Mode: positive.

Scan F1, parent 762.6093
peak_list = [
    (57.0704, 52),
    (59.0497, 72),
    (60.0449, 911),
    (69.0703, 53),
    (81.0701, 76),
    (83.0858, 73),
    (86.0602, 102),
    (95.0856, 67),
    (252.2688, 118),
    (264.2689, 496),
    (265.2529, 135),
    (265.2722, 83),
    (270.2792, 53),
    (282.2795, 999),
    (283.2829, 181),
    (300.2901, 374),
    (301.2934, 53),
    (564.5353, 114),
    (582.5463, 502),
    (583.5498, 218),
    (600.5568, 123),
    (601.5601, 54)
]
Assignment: C42H84NO10+; most likely C42H83NO10 as [M+H]+. No structure assigned. (p = 0.99). Retention 6.8 min.
Peaks:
  m/z 57.0704 C4H9+
  m/z 59.0497 C3H7O+
  m/z 60.0449 C2H6NO+
  m/z 69.0703 C5H9+
  m/z 81.0701 C6H9+
  m/z 83.0858 C6H11+
  m/z 86.0602 C4H8NO+
  m/z 95.0856 C7H11+
  m/z 252.2688 C17H34N+
  m/z 264.2689 C18H34N+
  m/z 265.2529 C18H33O+
  m/z 270.2792 C17H36NO+
  m/z 282.2795 C18H36NO+
  m/z 300.2901 C18H38NO2+
  m/z 564.5353 C36H70NO3+
  m/z 582.5463 C36H72NO4+
  m/z 600.5568 C36H74NO5+

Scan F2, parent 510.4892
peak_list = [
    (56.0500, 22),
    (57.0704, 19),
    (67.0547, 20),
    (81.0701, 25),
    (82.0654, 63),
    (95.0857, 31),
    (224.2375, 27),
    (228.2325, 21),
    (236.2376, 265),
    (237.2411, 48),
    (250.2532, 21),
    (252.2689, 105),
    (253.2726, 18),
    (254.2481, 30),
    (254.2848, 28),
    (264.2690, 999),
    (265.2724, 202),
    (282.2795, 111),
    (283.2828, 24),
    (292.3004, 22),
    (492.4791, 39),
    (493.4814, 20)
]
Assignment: Lipid: Cer 18:1;O2/14:0 (C32H63NO3, [M+H]+). Retention 6.8 min.
Peaks:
  m/z 82.0654 C5H8N+
  m/z 236.2376 C16H30N+
  m/z 252.2689 C17H34N+
  m/z 264.2690 C18H34N+
  m/z 282.2795 C18H36NO+

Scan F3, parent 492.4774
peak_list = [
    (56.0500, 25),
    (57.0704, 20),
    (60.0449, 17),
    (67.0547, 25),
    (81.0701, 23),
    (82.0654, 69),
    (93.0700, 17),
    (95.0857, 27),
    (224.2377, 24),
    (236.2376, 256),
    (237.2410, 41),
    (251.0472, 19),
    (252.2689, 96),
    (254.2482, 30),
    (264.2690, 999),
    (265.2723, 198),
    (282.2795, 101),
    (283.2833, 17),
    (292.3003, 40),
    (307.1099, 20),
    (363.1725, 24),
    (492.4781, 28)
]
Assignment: Level 3: Cer 18:1;O2/14:0 | C32H63NO3 | [M+H-H2O]+. Double-bond positions are not determined. Retention 6.9 min.
Peaks:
  m/z 82.0654 C5H8N+
  m/z 236.2376 C16H30N+
  m/z 252.2689 C17H34N+
  m/z 264.2690 C18H34N+
  m/z 282.2795 C18H36NO+
  m/z 292.3003 C20H38N+
  m/z 492.4781 C32H62NO2+ (precursor)

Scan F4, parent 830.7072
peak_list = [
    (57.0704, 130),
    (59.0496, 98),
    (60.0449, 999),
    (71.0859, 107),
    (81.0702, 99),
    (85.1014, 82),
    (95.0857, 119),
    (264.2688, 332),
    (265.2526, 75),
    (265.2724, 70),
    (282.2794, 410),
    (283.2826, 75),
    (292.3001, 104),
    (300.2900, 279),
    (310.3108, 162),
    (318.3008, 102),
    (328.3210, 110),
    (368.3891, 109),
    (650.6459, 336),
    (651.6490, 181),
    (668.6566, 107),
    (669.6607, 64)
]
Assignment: C48H96NO9+; most likely C48H95NO9 as [M+H]+. No structure assigned. (p = 0.93). Retention 6.9 min.
Peaks:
  m/z 57.0704 C4H9+
  m/z 59.0496 C3H7O+
  m/z 60.0449 C2H6NO+
  m/z 71.0859 C5H11+
  m/z 81.0702 C6H9+
  m/z 85.1014 C6H13+
  m/z 95.0857 C7H11+
  m/z 264.2688 C18H34N+
  m/z 265.2526 C18H33O+
  m/z 282.2794 C18H36NO+
  m/z 292.3001 C20H38N+
  m/z 300.2900 C18H38NO2+
  m/z 310.3108 C20H40NO+
  m/z 318.3008 C18H40NO3+
  m/z 328.3210 C20H42NO2+
  m/z 368.3891 C24H50NO+
  m/z 650.6459 C42H84NO3+
  m/z 668.6566 C42H86NO4+

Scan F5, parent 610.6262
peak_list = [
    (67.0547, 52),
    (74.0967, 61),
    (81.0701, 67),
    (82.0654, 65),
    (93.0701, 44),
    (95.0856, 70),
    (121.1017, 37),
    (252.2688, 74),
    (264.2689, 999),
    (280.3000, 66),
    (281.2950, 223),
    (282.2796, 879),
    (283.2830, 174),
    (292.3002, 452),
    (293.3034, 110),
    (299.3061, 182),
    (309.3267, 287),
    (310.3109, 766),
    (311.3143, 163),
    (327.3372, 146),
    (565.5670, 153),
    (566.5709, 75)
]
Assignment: The ion is C38H80N3O2+. Another ion of the same compound would help confirm this. (p = 0.90). Retention 6.9 min.
Peaks:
  m/z 67.0547 C5H7+
  m/z 74.0967 C4H12N+
  m/z 81.0701 C6H9+
  m/z 82.0654 C5H8N+
  m/z 93.0701 C7H9+
  m/z 95.0856 C7H11+
  m/z 252.2688 C17H34N+
  m/z 264.2689 C18H34N+
  m/z 280.3000 C19H38N+
  m/z 281.2950 C18H37N2+
  m/z 282.2796 C18H36NO+
  m/z 292.3002 C20H38N+
  m/z 299.3061 C18H39N2O+
  m/z 309.3267 C20H41N2+
  m/z 310.3109 C20H40NO+
  m/z 327.3372 C20H43N2O+
  m/z 565.5670 C36H73N2O2+

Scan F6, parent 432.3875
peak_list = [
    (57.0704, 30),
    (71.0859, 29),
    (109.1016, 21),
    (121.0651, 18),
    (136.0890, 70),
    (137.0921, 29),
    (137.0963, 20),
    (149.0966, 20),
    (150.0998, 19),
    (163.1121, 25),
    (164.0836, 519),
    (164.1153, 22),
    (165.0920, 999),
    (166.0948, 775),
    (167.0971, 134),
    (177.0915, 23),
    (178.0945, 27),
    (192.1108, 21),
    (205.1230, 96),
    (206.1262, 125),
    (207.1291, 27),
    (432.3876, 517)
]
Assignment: Unassigned. Retention 7.0 min.

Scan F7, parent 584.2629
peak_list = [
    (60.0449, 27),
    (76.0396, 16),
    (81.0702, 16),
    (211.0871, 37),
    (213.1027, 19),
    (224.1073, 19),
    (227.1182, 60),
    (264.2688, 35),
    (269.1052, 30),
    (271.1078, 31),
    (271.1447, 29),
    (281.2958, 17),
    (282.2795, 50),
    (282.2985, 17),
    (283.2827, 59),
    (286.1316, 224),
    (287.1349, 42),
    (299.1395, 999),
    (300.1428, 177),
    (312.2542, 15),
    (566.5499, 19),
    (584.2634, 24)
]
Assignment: Unassigned. Retention 7.0 min.

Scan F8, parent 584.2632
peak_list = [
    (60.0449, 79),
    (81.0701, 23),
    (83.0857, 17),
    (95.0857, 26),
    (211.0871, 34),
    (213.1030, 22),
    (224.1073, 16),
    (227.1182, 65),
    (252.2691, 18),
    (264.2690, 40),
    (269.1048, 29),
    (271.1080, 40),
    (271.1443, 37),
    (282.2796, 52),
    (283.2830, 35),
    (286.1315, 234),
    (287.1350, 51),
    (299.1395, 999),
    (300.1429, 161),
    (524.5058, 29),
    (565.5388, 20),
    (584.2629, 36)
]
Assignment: No confident match or formula. Retention 7.2 min.

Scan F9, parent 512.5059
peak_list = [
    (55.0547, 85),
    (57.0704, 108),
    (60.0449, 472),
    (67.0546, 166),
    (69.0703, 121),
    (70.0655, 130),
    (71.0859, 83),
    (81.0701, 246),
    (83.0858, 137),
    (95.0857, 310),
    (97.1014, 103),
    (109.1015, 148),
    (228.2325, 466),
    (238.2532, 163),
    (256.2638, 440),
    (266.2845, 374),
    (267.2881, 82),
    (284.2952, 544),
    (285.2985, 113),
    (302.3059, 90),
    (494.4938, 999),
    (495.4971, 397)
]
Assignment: C32H66NO3+; most likely C32H65NO3 as [M+H]+. No structure assigned. (p = 0.99). Retention 7.2 min.
Peaks:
  m/z 55.0547 C4H7+
  m/z 57.0704 C4H9+
  m/z 60.0449 C2H6NO+
  m/z 67.0546 C5H7+
  m/z 69.0703 C5H9+
  m/z 70.0655 C4H8N+
  m/z 71.0859 C5H11+
  m/z 81.0701 C6H9+
  m/z 83.0858 C6H11+
  m/z 95.0857 C7H11+
  m/z 97.1014 C7H13+
  m/z 109.1015 C8H13+
  m/z 228.2325 C14H30NO+
  m/z 238.2532 C16H32N+
  m/z 256.2638 C16H34NO+
  m/z 266.2845 C18H36N+
  m/z 284.2952 C18H38NO+
  m/z 302.3059 C18H40NO2+
  m/z 494.4938 C32H64NO2+

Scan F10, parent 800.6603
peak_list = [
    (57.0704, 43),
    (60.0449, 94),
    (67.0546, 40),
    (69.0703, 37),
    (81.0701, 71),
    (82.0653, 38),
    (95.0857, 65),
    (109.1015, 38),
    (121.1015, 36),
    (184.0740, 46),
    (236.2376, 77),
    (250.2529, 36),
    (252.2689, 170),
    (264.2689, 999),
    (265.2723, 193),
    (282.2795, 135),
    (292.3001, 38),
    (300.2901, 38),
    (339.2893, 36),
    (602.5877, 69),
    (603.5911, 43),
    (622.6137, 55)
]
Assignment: Lipid HexCer 40:1;O3 (C46H89NO9, [M+H]+); chains and positions are not fixed. (p = 0.91). Retention 7.3 min.
Peaks:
  m/z 57.0704 C4H9+
  m/z 60.0449 C2H6NO+
  m/z 81.0701 C6H9+
  m/z 95.0857 C7H11+
  m/z 236.2376 C16H30N+
  m/z 252.2689 C17H34N+
  m/z 264.2689 C18H34N+
  m/z 282.2795 C18H36NO+
  m/z 602.5877 C40H76NO2+
  m/z 622.6137 C40H80NO3+

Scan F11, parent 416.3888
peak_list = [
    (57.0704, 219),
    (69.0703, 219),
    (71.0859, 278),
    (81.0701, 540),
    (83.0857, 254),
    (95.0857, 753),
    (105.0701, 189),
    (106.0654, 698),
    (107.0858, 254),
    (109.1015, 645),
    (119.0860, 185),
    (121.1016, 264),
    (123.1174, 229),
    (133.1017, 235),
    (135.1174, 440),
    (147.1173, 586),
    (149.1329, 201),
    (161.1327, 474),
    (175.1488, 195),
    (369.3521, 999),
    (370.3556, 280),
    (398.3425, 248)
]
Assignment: C28H50NO+; most likely C28H49NO as [M+H]+. No structure assigned. (p = 0.92). Retention 7.3 min.
Peaks:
  m/z 57.0704 C4H9+
  m/z 69.0703 C5H9+
  m/z 71.0859 C5H11+
  m/z 81.0701 C6H9+
  m/z 83.0857 C6H11+
  m/z 95.0857 C7H11+
  m/z 105.0701 C8H9+
  m/z 106.0654 C7H8N+
  m/z 107.0858 C8H11+
  m/z 109.1015 C8H13+
  m/z 119.0860 C9H11+
  m/z 121.1016 C9H13+
  m/z 123.1174 C9H15+
  m/z 133.1017 C10H13+
  m/z 135.1174 C10H15+
  m/z 147.1173 C11H15+
  m/z 149.1329 C11H17+
  m/z 161.1327 C12H17+
  m/z 175.1488 C13H19+
  m/z 369.3521 C27H45+
Candidates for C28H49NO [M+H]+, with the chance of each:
  5% CC(C)CCCC(C)C1CCC2C3C(CN)C=C4CC(O)CCC4(C)C3CCC12C
  4% CONC1CCC2(C)C(=CCC3C2CCC2(C)C(C(C)CCCC(C)C)CCC32)C1 (in silico)
  3% CC(C)CCCC(C)C1CCC2C3CC=C4CC(O)CCC4(CCN)C3CCC12C
  3% CC(C)CCCC(C)C1CCC2C3CC=C4CC(NCO)CCC4(C)C3CCC12C (in silico)
  3% CC(C)CCCC(C)C1CCC2C3CC=C4CC(OCN)CCC4(C)C3CCC12C (in silico)
  82% other

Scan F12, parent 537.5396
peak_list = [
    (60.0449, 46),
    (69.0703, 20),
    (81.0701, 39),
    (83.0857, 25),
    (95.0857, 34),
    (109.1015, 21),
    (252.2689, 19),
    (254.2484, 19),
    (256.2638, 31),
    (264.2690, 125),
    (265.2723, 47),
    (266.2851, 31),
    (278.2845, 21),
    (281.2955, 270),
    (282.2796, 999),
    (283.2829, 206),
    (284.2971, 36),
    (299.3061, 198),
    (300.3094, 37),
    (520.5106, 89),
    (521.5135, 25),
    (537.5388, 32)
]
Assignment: Not annotated. Retention 7.4 min.

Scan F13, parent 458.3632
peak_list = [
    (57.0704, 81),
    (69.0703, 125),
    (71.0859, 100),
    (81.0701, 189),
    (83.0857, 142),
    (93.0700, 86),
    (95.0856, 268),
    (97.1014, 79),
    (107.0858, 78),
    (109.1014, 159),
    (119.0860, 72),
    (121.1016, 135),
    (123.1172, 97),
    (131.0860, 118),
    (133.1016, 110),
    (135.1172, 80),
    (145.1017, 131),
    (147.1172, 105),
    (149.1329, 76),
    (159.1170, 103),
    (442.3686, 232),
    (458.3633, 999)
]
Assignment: The ion is C29H48NO3+. (p = 0.96). Retention 7.5 min.
Peaks:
  m/z 57.0704 C4H9+
  m/z 69.0703 C5H9+
  m/z 71.0859 C5H11+
  m/z 81.0701 C6H9+
  m/z 83.0857 C6H11+
  m/z 93.0700 C7H9+
  m/z 95.0856 C7H11+
  m/z 97.1014 C7H13+
  m/z 107.0858 C8H11+
  m/z 109.1014 C8H13+
  m/z 119.0860 C9H11+
  m/z 121.1016 C9H13+
  m/z 123.1172 C9H15+
  m/z 131.0860 C10H11+
  m/z 133.1016 C10H13+
  m/z 135.1172 C10H15+
  m/z 145.1017 C11H13+
  m/z 147.1172 C11H15+
  m/z 149.1329 C11H17+
  m/z 159.1170 C12H15+
  m/z 458.3633 C29H48NO3+ (precursor)

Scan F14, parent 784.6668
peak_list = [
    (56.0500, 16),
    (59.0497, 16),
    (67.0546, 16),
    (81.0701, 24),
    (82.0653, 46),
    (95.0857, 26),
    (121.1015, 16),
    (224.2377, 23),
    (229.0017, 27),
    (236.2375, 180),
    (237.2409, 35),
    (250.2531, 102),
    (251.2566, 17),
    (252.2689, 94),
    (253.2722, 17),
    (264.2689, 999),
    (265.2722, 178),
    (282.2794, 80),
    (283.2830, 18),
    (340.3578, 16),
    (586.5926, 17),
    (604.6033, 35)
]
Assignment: HexCer 18:1;O2/22:0, C46H89NO8, [M+H]+; hexosylceramide by its class-specific fragments. Double-bond positions are not determined. Retention 7.5 min.
Peaks:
  m/z 82.0653 C5H8N+
  m/z 236.2375 C16H30N+
  m/z 250.2531 C17H32N+
  m/z 252.2689 C17H34N+
  m/z 264.2689 C18H34N+
  m/z 282.2794 C18H36NO+

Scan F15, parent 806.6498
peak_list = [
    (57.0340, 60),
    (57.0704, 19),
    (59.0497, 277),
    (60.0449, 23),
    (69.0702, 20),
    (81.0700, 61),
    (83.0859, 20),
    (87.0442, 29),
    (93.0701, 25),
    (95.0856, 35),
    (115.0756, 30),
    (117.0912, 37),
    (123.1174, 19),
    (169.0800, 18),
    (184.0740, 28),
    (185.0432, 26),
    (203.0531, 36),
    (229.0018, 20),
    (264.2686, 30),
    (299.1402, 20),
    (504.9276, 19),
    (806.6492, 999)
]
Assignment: Lipid HexCer 40:1;O2 (C46H89NO8, [M+Na]+); chains and positions are not fixed. Another ion of the same compound would help confirm this. (p = 0.91). Retention 7.5 min.
Peaks:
  m/z 57.0340 C3H5O+
  m/z 57.0704 C4H9+
  m/z 59.0497 C3H7O+
  m/z 60.0449 C2H6NO+
  m/z 69.0702 C5H9+
  m/z 81.0700 C6H9+
  m/z 83.0859 C6H11+
  m/z 87.0442 C4H7O2+
  m/z 93.0701 C7H9+
  m/z 95.0856 C7H11+
  m/z 115.0756 C6H11O2+
  m/z 117.0912 C6H13O2+
  m/z 123.1174 C9H15+
  m/z 185.0432 C6H10NaO5+
  m/z 203.0531 C6H12NaO6+
  m/z 264.2686 C18H34N+
  m/z 806.6492 C46H89NNaO8+ (precursor)

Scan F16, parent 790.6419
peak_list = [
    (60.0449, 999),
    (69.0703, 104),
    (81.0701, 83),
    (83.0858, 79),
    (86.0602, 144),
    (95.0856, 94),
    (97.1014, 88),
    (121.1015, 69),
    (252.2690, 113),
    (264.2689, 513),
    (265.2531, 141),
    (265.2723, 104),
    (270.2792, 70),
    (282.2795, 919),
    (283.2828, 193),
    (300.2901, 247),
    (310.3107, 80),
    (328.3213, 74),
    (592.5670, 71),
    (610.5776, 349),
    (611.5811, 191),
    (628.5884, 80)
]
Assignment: C44H88NO10+; most likely C44H87NO10 as [M+H]+. No structure assigned. (p = 0.99). Retention 7.5 min.
Peaks:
  m/z 60.0449 C2H6NO+
  m/z 69.0703 C5H9+
  m/z 81.0701 C6H9+
  m/z 83.0858 C6H11+
  m/z 86.0602 C4H8NO+
  m/z 95.0856 C7H11+
  m/z 97.1014 C7H13+
  m/z 121.1015 C9H13+
  m/z 252.2690 C17H34N+
  m/z 264.2689 C18H34N+
  m/z 265.2531 C18H33O+
  m/z 270.2792 C17H36NO+
  m/z 282.2795 C18H36NO+
  m/z 300.2901 C18H38NO2+
  m/z 310.3107 C20H40NO+
  m/z 328.3213 C20H42NO2+
  m/z 592.5670 C38H74NO3+
  m/z 610.5776 C38H76NO4+
  m/z 628.5884 C38H78NO5+

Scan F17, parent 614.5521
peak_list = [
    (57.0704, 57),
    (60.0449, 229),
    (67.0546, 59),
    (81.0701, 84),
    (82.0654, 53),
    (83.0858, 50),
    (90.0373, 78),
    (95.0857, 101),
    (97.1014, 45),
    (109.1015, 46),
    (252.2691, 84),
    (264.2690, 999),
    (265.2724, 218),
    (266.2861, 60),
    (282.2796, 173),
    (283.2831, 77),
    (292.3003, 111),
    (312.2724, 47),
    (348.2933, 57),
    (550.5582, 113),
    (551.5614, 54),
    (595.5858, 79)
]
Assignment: Best formula C40H71NO3 as [M+H]+; not identified further. Retention 7.6 min.
Peaks:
  m/z 57.0704 C4H9+
  m/z 60.0449 C2H6NO+
  m/z 67.0546 C5H7+
  m/z 81.0701 C6H9+
  m/z 82.0654 C5H8N+
  m/z 83.0858 C6H11+
  m/z 95.0857 C7H11+
  m/z 97.1014 C7H13+
  m/z 109.1015 C8H13+
  m/z 252.2691 C17H34N+
  m/z 264.2690 C18H34N+
  m/z 266.2861 C18H36N+
  m/z 282.2796 C18H36NO+
  m/z 292.3003 C20H38N+

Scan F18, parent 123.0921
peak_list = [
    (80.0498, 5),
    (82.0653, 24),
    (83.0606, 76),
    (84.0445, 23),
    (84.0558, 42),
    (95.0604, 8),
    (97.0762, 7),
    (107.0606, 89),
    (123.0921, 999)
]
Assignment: C7H11N2+; most likely C7H10N2 as [M+H]+. No structure assigned. (p = 0.96). Retention 7.7 min.
Peaks:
  m/z 80.0498 C5H6N+
  m/z 82.0653 C5H8N+
  m/z 83.0606 C4H7N2+
  m/z 95.0604 C5H7N2+
  m/z 97.0762 C5H9N2+
  m/z 107.0606 C6H7N2+
  m/z 123.0921 C7H11N2+ (precursor)

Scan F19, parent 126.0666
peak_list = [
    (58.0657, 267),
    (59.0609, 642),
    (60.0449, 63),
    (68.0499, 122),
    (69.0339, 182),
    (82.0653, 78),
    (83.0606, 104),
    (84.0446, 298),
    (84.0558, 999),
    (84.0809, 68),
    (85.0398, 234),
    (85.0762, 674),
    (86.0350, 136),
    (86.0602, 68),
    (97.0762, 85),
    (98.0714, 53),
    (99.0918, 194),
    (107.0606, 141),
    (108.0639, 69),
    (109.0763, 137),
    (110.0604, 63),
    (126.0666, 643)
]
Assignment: C5H8N3O+; most likely C5H7N3O as [M+H]+. No structure assigned. (p = 0.93). Retention 7.7 min.
Peaks:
  m/z 58.0657 C3H8N+
  m/z 59.0609 C2H7N2+
  m/z 60.0449 C2H6NO+
  m/z 68.0499 C4H6N+
  m/z 69.0339 C4H5O+
  m/z 83.0606 C4H7N2+
  m/z 84.0446 C4H6NO+
  m/z 84.0558 C3H6N3+
  m/z 85.0398 C3H5N2O+
  m/z 86.0602 C4H8NO+
  m/z 98.0714 C4H8N3+
  m/z 126.0666 C5H8N3O+ (precursor)

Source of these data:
Sample origin: Mus musculus
MS platform: Q-Exactive
Preparation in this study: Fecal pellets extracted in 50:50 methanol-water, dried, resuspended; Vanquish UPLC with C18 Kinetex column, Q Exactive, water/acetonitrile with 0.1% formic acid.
Material: feces
Dataset: assorted dataset
Keywords: hypoxia atherosclerosis sleep apnea
